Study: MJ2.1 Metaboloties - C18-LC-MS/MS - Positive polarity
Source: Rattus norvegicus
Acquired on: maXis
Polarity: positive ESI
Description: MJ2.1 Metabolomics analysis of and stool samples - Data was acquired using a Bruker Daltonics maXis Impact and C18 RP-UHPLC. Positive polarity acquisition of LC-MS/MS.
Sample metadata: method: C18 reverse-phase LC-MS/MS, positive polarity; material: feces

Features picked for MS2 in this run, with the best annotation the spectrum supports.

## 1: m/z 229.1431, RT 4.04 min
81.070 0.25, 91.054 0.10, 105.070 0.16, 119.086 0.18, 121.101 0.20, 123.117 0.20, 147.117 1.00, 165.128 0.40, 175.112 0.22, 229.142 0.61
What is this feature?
Level 3: C12H20O4 | [M+H]+ | FA 12:2;O2 or isomer. Compound class: fatty acid.
Peak assignments: 81.070: C6H9+ | 91.054: C7H7+ | 105.070: C8H9+ | 119.086: C9H11+ | 121.101: C9H13+ | 123.117: C9H15+ | 147.117: C11H15+ | 165.128: C11H17O+ | 175.112: C12H15O+ | 229.142: C12H21O4+ precursor

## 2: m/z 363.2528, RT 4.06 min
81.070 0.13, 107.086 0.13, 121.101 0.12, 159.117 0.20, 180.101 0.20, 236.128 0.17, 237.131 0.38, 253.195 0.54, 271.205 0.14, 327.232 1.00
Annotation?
The ion is C22H35O4+.
Peak assignments: 81.070: C6H9+ | 107.086: C8H11+ | 121.101: C9H13+ | 159.117: C12H15+ | 253.195: C19H25+ | 271.205: C19H27O+ | 327.232: C22H31O2+
Structure candidates for C22H34O4 [M+H]+, most likely first: CC1C(=O)OC2CC3C4CCC5CC(O)C(O)CC5(C)C4CCC3(C)C21: 8% | CC1C(=O)OC2CC3C4CC(O)C5CC(O)CCC5(C)C4CCC3(C)C21: 6% | CC(C(=O)O)C1CCC2C3CCC4CC(O)CCC4(C)C3C(=O)CC12C: 4% | CC1C(=O)OC2CC3C4CCC5CC(O)CCC5(C)C4CC(O)C3(C)C21: 4% | something else: 78%

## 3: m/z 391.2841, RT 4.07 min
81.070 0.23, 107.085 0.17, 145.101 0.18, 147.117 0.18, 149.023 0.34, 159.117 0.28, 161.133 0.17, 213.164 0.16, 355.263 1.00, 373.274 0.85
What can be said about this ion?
The ion is C24H39O4+. Likely class: Steroids and steroid derivatives.
Peak assignments: 81.070: C6H9+ | 107.085: C8H11+ | 145.101: C11H13+ | 147.117: C11H15+ | 149.023: C8H5O3+ | 159.117: C12H15+ | 161.133: C12H17+ | 213.164: C16H21+ | 355.263: C24H35O2+ | 373.274: C24H37O3+

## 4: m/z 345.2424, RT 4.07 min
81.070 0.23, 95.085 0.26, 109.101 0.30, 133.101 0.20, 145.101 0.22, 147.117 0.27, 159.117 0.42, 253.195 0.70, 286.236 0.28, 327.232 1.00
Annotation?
The ion is C22H33O3+.
Peak assignments: 81.070: C6H9+ | 95.085: C7H11+ | 109.101: C8H13+ | 133.101: C10H13+ | 145.101: C11H13+ | 147.117: C11H15+ | 159.117: C12H15+ | 253.195: C19H25+ | 327.232: C22H31O2+
Structure candidates, most likely first: Dinorhyocholic acid, CC(C(=O)O)C1CCC2C3C(O)C(O)C4CC(O)CCC4(C)C3CCC12C as [M+H-2H2O]+: 17% | CC1C(=O)OC2CC3C4CCC5CC6OC6CC5(C)C4CCC3(C)C21 as [M+H]+: 9% | CC1C(=O)OC2CC3C4CCC5CC(O)C(O)CC5(C)C4CCC3(C)C21 as [M+H-H2O]+: 7% | CC(C(=O)O)C1CCC2C3CC(=O)C45CC4CCC5(C)C3CCC12C as [M+H]+: 4% | CC1C(=O)OC2CC3C4CCC5CC(=O)CCC5(C)C4CCC3(C)C21 as [M+H]+: 4% | something else: 59%

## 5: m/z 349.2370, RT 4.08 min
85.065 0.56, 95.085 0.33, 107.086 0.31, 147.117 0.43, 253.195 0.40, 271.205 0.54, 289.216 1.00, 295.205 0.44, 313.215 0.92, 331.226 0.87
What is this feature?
Likely formula C21H32O4 ([M+H]+, ion C21H33O4+). Likely class: Steroids and steroid derivatives.
Peak assignments: 85.065: C5H9O+ | 95.085: C7H11+ | 107.086: C8H11+ | 147.117: C11H15+ | 253.195: C19H25+ | 271.205: C19H27O+ | 289.216: C19H29O2+ | 295.205: C21H27O+ | 313.215: C21H29O2+ | 331.226: C21H31O3+
Structure candidates for C21H32O4 [M+H]+, most likely first: CC(=O)C1(O)CCC2C3CCC4CC(O)CCC4(C)C3C(=O)CC21C: 35% | CC(=O)C1CCC2C3CCC4CC(O)C(O)CC4(C)C3C(=O)CC12C: 9% | Alfadolone, CC12CC(=O)C3C(CCC4CC(O)CCC43C)C1CCC2C(=O)CO: 8% | CC(=O)C1CCC2C3CCC4CC(=O)C(O)(O)CC4(C)C3CCC12C: 4% | CC(=O)C1CCC2C3CCC4CC5(O)CCC4(C)C3(O5)C(O)CC12C: 3% | something else: 41%

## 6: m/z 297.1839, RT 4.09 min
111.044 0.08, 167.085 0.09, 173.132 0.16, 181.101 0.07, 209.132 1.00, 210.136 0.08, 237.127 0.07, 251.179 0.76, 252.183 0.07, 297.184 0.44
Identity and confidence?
Likely formula C20H24O2 ([M+H]+, ion C20H25O2+).
Peak assignments: 111.044: C6H7O2+ | 167.085: C13H11+ | 173.132: C13H17+ | 181.101: C14H13+ | 209.132: C16H17+ | 237.127: C17H17O+ | 251.179: C19H23+ | 297.184: C20H25O2+ precursor
Structure candidates for C20H24O2 [M+H]+, most likely first: CC(C)c1ccc2c(c1)CCC1C3=C(CCC21C)C(=O)OC3: 44% | something else: 56%

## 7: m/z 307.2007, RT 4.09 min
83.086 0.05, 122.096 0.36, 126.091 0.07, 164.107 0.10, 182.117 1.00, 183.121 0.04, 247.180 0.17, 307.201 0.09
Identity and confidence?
Ion formula probably C17H27N2O3+.
Peak assignments: 83.086: C6H11+ | 122.096: C8H12N+ | 126.091: C7H12NO+ | 164.107: C10H14NO+ | 182.117: C10H16NO2+ | 247.180: C15H23N2O+ | 307.201: C17H27N2O3+ precursor

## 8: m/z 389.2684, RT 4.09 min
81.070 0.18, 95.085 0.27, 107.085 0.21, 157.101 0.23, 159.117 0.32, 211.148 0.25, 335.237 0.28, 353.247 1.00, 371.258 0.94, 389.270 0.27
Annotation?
The ion is C24H37O4+. Likely class: Steroids and steroid derivatives.
Peak assignments: 81.070: C6H9+ | 95.085: C7H11+ | 107.085: C8H11+ | 157.101: C12H13+ | 159.117: C12H15+ | 211.148: C16H19+ | 335.237: C24H31O+ | 353.247: C24H33O2+ | 371.258: C24H35O3+ | 389.270: C24H37O4+ precursor

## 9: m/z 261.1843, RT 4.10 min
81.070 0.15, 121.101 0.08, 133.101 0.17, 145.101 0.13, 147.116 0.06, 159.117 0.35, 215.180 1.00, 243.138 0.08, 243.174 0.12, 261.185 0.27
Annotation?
Likely formula C17H24O2 ([M+H]+, ion C17H25O2+).
Peak assignments: 81.070: C6H9+ | 121.101: C9H13+ | 133.101: C10H13+ | 145.101: C11H13+ | 147.116: C11H15+ | 159.117: C12H15+ | 215.180: C16H23+ | 243.174: C17H23O+ | 261.185: C17H25O2+ precursor

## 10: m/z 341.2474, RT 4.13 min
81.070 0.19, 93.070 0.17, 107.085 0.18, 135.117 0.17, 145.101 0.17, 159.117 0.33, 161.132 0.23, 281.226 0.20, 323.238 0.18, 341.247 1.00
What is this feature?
The ion is C23H33O2+.
Peak assignments: 81.070: C6H9+ | 93.070: C7H9+ | 107.085: C8H11+ | 135.117: C10H15+ | 145.101: C11H13+ | 159.117: C12H15+ | 161.132: C12H17+ | 281.226: C21H29+ | 323.238: C23H31O+ | 341.247: C23H33O2+ precursor

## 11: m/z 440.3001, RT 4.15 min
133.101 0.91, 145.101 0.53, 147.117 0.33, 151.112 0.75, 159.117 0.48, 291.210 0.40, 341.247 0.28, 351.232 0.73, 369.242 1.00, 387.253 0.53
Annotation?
Likely formula C24H38O6 ([M+NH4]+, ion C24H42NO6+).
Peak assignments: 133.101: C10H13+ | 145.101: C11H13+ | 147.117: C11H15+ | 151.112: C10H15O+ | 159.117: C12H15+ | 291.210: C22H27+ | 341.247: C23H33O2+ | 351.232: C24H31O2+ | 369.242: C24H33O3+ | 387.253: C24H35O4+

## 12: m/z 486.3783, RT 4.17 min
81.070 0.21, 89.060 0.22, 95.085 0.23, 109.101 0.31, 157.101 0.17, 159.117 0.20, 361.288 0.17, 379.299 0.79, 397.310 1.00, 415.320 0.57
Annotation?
Likely formula C27H48O6 ([M+NH4]+, ion C27H52NO6+). Likely class: Steroids and steroid derivatives.
Peak assignments: 81.070: C6H9+ | 95.085: C7H11+ | 109.101: C8H13+ | 157.101: C12H13+ | 159.117: C12H15+ | 397.310: C27H41O2+ | 415.320: C27H43O3+

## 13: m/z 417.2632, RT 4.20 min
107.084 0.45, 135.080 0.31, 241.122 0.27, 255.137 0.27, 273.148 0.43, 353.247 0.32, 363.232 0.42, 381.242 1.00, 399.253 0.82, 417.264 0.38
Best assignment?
The ion is C25H37O5+. Likely class: Prenol lipids.
Peak assignments: 135.080: C9H11O+ | 241.122: C16H17O2+ | 255.137: C17H19O2+ | 273.148: C17H21O3+ | 353.247: C24H33O2+ | 363.232: C25H31O2+ | 381.242: C25H33O3+ | 399.253: C25H35O4+ | 417.264: C25H37O5+ precursor

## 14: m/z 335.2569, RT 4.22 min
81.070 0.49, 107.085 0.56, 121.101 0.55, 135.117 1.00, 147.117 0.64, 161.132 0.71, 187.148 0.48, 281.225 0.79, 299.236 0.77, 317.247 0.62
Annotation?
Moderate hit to 11-Keto-pregnanediol, CC(O)C1CCC2C3CCC4CC(O)CCC4(C)C3C(=O)CC12C; C21H34O3 as [M+H]+. The formula is firmer than the structure.
Peak assignments: 107.085: C8H11+ | 121.101: C9H13+ | 135.117: C10H15+ | 147.117: C11H15+ | 161.132: C12H17+ | 187.148: C14H19+ | 281.225: C21H29+ | 299.236: C21H31O+ | 317.247: C21H33O2+

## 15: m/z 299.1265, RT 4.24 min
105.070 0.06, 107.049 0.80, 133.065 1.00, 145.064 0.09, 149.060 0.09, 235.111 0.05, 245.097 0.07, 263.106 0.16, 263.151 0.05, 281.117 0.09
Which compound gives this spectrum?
Level 2: Enterolactone | C18H18O4 | [M+H]+ | O=C1OCC(Cc2cccc(O)c2)C1Cc1cccc(O)c1.
Peak assignments: 105.070: C8H9+ | 107.049: C7H7O+ | 133.065: C9H9O+ | 145.064: C10H9O+ | 149.060: C9H9O2+ | 235.111: C17H15O+ | 245.097: C18H13O+ | 263.106: C18H15O2+ | 281.117: C18H17O3+

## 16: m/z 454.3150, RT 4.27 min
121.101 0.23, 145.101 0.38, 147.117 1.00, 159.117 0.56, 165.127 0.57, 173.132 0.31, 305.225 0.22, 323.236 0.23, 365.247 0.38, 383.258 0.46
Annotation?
Likely formula C25H40O6 ([M+NH4]+, ion C25H44NO6+). Likely class: Steroids and steroid derivatives.
Peak assignments: 121.101: C9H13+ | 145.101: C11H13+ | 147.117: C11H15+ | 159.117: C12H15+ | 165.127: C11H17O+ | 173.132: C13H17+ | 305.225: C23H29+ | 323.236: C23H31O+ | 365.247: C25H33O2+ | 383.258: C25H35O3+

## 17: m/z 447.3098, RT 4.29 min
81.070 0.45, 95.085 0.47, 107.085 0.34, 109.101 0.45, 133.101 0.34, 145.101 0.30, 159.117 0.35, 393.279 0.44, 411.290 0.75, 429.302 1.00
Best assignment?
The ion is C27H43O5+.
Peak assignments: 81.070: C6H9+ | 95.085: C7H11+ | 107.085: C8H11+ | 109.101: C8H13+ | 133.101: C10H13+ | 145.101: C11H13+ | 159.117: C12H15+ | 393.279: C27H37O2+ | 411.290: C27H39O3+ | 429.302: C27H41O4+

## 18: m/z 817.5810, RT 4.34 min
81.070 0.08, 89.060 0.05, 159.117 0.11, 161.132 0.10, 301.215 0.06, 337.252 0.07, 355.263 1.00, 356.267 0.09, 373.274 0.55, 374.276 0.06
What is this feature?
The ion is C48H81O10+. Likely class: Steroids and steroid derivatives.
Peak assignments: 81.070: C6H9+ | 159.117: C12H15+ | 161.132: C12H17+ | 301.215: C20H29O2+ | 337.252: C24H33O+ | 355.263: C24H35O2+ | 373.274: C24H37O3+
Structure candidates for C24H40O5 [2M+H]+, most likely first: Muricholic acid, CC(CCC(=O)O)C1CCC2C3C(O)C(O)C4CC(O)CCC4(C)C3CCC12C: 30% | something else: 70%

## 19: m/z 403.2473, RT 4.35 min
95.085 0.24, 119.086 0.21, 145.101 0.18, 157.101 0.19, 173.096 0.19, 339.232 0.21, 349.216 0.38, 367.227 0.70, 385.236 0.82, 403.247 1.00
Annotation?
Likely formula C24H34O5 ([M+H]+, ion C24H35O5+). Likely class: Steroids and steroid derivatives.
Peak assignments: 95.085: C7H11+ | 119.086: C9H11+ | 145.101: C11H13+ | 157.101: C12H13+ | 173.096: C12H13O+ | 339.232: C23H31O2+ | 349.216: C24H29O2+ | 367.227: C24H31O3+ | 385.236: C24H33O4+ | 403.247: C24H35O5+ precursor

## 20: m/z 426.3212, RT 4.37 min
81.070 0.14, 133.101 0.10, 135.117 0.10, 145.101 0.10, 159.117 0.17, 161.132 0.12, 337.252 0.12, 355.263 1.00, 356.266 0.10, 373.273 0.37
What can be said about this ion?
C24H40O5, [M+NH4]+: cholic acid or an isomer (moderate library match). CC(CCC(=O)O)C1CCC2C3C(O)CC4CC(O)CCC4(C)C3CC(O)C12C. (Steroids and steroid derivatives).
Peak assignments: 81.070: C6H9+ | 133.101: C10H13+ | 135.117: C10H15+ | 145.101: C11H13+ | 159.117: C12H15+ | 161.132: C12H17+ | 337.252: C24H33O+ | 355.263: C24H35O2+ | 373.273: C24H37O3+

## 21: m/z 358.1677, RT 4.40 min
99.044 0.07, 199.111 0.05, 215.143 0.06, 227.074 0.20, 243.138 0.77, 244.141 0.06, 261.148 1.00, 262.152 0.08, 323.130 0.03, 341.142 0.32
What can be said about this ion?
The ion is C17H28NO5S+.
Peak assignments: 99.044: C5H7O2+ | 199.111: C14H15O+ | 215.143: C15H19O+ | 227.074: C11H15O3S+ | 243.138: C16H19O2+ | 261.148: C16H21O3+ | 341.142: C17H25O5S+

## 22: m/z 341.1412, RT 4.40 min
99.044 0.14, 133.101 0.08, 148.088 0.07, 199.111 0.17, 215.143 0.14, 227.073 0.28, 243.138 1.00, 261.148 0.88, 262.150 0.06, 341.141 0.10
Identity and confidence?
The ion is C17H25O5S+. This ion alone may not settle the call.
Peak assignments: 99.044: C5H7O2+ | 133.101: C10H13+ | 199.111: C14H15O+ | 215.143: C15H19O+ | 227.073: C11H15O3S+ | 243.138: C16H19O2+ | 261.148: C16H21O3+ | 341.141: C17H25O5S+ precursor

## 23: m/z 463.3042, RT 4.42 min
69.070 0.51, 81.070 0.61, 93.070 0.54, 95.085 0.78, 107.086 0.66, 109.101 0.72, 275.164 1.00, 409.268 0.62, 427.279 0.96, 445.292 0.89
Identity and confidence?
The ion is C27H43O6+.
Peak assignments: 69.070: C5H9+ | 81.070: C6H9+ | 93.070: C7H9+ | 95.085: C7H11+ | 107.086: C8H11+ | 109.101: C8H13+ | 275.164: C17H23O3+

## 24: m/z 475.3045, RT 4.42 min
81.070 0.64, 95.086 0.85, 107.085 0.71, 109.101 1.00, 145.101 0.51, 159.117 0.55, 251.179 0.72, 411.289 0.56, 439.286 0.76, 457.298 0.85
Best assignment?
The ion is C28H43O6+.
Peak assignments: 81.070: C6H9+ | 95.086: C7H11+ | 107.085: C8H11+ | 109.101: C8H13+ | 145.101: C11H13+ | 159.117: C12H15+ | 251.179: C19H23+ | 411.289: C27H39O3+ | 439.286: C28H39O4+

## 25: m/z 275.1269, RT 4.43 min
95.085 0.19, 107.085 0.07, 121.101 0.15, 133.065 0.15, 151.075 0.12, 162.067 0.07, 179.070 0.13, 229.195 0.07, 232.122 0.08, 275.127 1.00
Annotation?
The ion is C16H19O4+.
Peak assignments: 95.085: C7H11+ | 107.085: C8H11+ | 121.101: C9H13+ | 133.065: C9H9O+ | 151.075: C9H11O2+ | 162.067: C10H10O2+• | 179.070: C10H11O3+ | 275.127: C16H19O4+ precursor

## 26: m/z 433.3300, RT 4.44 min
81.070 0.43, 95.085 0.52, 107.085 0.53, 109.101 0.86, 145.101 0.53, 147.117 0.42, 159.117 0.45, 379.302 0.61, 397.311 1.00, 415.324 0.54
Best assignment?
The ion is C27H45O4+.
Peak assignments: 81.070: C6H9+ | 95.085: C7H11+ | 107.085: C8H11+ | 109.101: C8H13+ | 145.101: C11H13+ | 147.117: C11H15+ | 159.117: C12H15+ | 397.311: C27H41O2+

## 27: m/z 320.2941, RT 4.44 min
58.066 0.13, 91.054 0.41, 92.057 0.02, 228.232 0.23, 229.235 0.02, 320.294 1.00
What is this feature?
Likely formula C21H38NO ([M]+, ion C21H38NO+). Likely class: Benzene and substituted derivatives.
Peak assignments: 58.066: C3H8N+ | 91.054: C7H7+ | 228.232: C14H30NO+ | 320.294: C21H38NO+ precursor
Structure candidates for C21H38NO [M]+, most likely first: benzyl-(12-hydroxydodecyl)-dimethylazanium, C[N+](C)(CCCCCCCCCCCCO)Cc1ccccc1: 48% | benzyl-(2-hydroxydodecyl)-dimethylazanium, CCCCCCCCCCC(O)C[N+](C)(C)Cc1ccccc1: 12% | benzyl-(11-hydroxydodecyl)-dimethylazanium, CC(O)CCCCCCCCCC[N+](C)(C)Cc1ccccc1: 10% | something else: 30%

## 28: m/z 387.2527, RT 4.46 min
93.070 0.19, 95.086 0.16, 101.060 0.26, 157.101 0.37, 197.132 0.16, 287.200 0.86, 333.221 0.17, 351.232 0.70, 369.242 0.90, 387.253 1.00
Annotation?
The ion is C24H35O4+. Likely class: Steroids and steroid derivatives.
Peak assignments: 93.070: C7H9+ | 95.086: C7H11+ | 101.060: C5H9O2+ | 157.101: C12H13+ | 197.132: C15H17+ | 287.200: C19H27O2+ | 333.221: C24H29O+ | 351.232: C24H31O2+ | 369.242: C24H33O3+ | 387.253: C24H35O4+ precursor

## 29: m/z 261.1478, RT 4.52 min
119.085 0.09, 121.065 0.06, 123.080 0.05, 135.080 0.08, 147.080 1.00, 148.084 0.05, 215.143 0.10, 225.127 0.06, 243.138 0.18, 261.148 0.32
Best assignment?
The ion is C16H21O3+.
Peak assignments: 119.085: C9H11+ | 121.065: C8H9O+ | 123.080: C8H11O+ | 135.080: C9H11O+ | 147.080: C10H11O+ | 215.143: C15H19O+ | 225.127: C16H17O+ | 243.138: C16H19O2+ | 261.148: C16H21O3+ precursor

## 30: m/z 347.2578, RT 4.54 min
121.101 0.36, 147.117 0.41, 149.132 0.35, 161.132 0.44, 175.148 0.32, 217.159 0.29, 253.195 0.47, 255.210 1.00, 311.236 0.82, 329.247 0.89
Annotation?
The ion is C22H35O3+. Likely class: Steroids and steroid derivatives.
Peak assignments: 121.101: C9H13+ | 147.117: C11H15+ | 149.132: C11H17+ | 161.132: C12H17+ | 175.148: C13H19+ | 217.159: C15H21O+ | 253.195: C19H25+ | 255.210: C19H27+ | 311.236: C22H31O+ | 329.247: C22H33O2+
Structure candidates, most likely first: CC1C(=O)OC2CC3C4CCC5CC(O)CCC5(C)C4CCC3(C)C21 as [M+H]+: 13% | Dinordeoxycholic acid, CC(C(=O)O)C1CCC2C3CCC4CC(O)CCC4(C)C3CC(O)C12C as [M+H-H2O]+: 6% | Bis-nor-chenodeoxycholic-acid, CC(C(=O)O)C1CCC2C3C(O)CC4CC(O)CCC4(C)C3CCC12C as [M+H-H2O]+: 4% | something else: 77%

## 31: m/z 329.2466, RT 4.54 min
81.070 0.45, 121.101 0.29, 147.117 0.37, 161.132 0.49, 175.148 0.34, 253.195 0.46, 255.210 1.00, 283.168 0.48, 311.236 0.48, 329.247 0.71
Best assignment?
The ion is C22H33O2+. Likely class: Steroids and steroid derivatives. Co-elutes with 30, which gives this ion as a fragment: possibly formed in the source.
Peak assignments: 81.070: C6H9+ | 121.101: C9H13+ | 147.117: C11H15+ | 161.132: C12H17+ | 175.148: C13H19+ | 253.195: C19H25+ | 255.210: C19H27+ | 311.236: C22H31O+ | 329.247: C22H33O2+ precursor

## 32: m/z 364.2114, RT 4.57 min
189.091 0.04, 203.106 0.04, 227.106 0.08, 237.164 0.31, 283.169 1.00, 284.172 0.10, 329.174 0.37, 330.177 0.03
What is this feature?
Likely formula C20H26O5 ([M+NH4]+, ion C20H30NO5+).
Peak assignments: 189.091: C12H13O2+ | 237.164: C18H21+ | 283.169: C19H23O2+ | 329.174: C20H25O4+
Structure candidates for C20H26O5 [M+NH4]+, most likely first: CC(C(=O)O)c1ccc2c(c1)C(O)CC1C(C)(C(=O)O)CCCC21C (in silico): 8% | CC(CO)c1ccc2c(c1)C(=O)CC1C(C)(C(=O)O)CCC(O)C21C: 5% | something else: 87%

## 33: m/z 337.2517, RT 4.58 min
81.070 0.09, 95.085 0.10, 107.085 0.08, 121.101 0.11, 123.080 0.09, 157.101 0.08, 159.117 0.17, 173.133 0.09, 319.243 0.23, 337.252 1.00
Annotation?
The ion is C24H33O+.
Peak assignments: 81.070: C6H9+ | 95.085: C7H11+ | 107.085: C8H11+ | 121.101: C9H13+ | 123.080: C8H11O+ | 157.101: C12H13+ | 159.117: C12H15+ | 173.133: C13H17+ | 319.243: C24H31+ | 337.252: C24H33O+ precursor

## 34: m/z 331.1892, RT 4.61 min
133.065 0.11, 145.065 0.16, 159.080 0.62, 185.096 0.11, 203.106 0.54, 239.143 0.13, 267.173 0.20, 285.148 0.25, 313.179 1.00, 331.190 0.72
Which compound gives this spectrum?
The ion is C20H27O4+.
Peak assignments: 133.065: C9H9O+ | 145.065: C10H9O+ | 159.080: C11H11O+ | 185.096: C13H13O+ | 203.106: C13H15O2+ | 239.143: C17H19O+ | 267.173: C19H23O+ | 285.148: C18H21O3+ | 313.179: C20H25O3+ | 331.190: C20H27O4+ precursor

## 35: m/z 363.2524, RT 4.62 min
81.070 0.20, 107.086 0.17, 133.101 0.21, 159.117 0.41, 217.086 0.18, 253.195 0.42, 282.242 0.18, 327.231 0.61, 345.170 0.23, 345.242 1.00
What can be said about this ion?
The ion is C22H35O4+. Likely class: Steroids and steroid derivatives.
Peak assignments: 81.070: C6H9+ | 107.086: C8H11+ | 133.101: C10H13+ | 159.117: C12H15+ | 253.195: C19H25+ | 327.231: C22H31O2+ | 345.242: C22H33O3+

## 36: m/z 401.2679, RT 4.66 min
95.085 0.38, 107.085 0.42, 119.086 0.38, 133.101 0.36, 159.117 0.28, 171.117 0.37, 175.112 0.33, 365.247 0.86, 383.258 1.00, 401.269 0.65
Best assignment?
The ion is C25H37O4+.
Peak assignments: 95.085: C7H11+ | 107.085: C8H11+ | 119.086: C9H11+ | 133.101: C10H13+ | 159.117: C12H15+ | 171.117: C13H15+ | 175.112: C12H15O+ | 365.247: C25H33O2+ | 383.258: C25H35O3+ | 401.269: C25H37O4+ precursor

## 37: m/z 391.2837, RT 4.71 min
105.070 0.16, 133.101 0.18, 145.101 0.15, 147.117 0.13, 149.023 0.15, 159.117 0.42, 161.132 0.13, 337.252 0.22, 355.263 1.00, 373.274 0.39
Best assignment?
Likely formula C24H38O4 ([M+H]+, ion C24H39O4+). Likely class: Steroids and steroid derivatives.
Peak assignments: 105.070: C8H9+ | 133.101: C10H13+ | 145.101: C11H13+ | 147.117: C11H15+ | 149.023: C8H5O3+ | 159.117: C12H15+ | 161.132: C12H17+ | 337.252: C24H33O+ | 355.263: C24H35O2+ | 373.274: C24H37O3+
Structure candidates for C24H38O4 [M+H]+, most likely first: CC(CCC(=O)O)C1CCC2C3CC(=O)C4CC(O)CCC4(C)C3CCC12C: 9% | 3beta,7beta-Dihydroxychol-5-en-24-oic Acid, CC(CCC(=O)O)C1CCC2C3C(O)C=C4CC(O)CCC4(C)C3CCC12C: 5% | something else: 86%

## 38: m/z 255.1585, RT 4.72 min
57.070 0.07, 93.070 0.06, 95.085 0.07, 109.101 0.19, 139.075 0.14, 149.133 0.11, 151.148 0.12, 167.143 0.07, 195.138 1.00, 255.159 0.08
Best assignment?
The ion is C14H23O4+.
Peak assignments: 57.070: C4H9+ | 93.070: C7H9+ | 95.085: C7H11+ | 109.101: C8H13+ | 139.075: C8H11O2+ | 149.133: C11H17+ | 151.148: C11H19+ | 167.143: C11H19O+ | 195.138: C12H19O2+ | 255.159: C14H23O4+ precursor
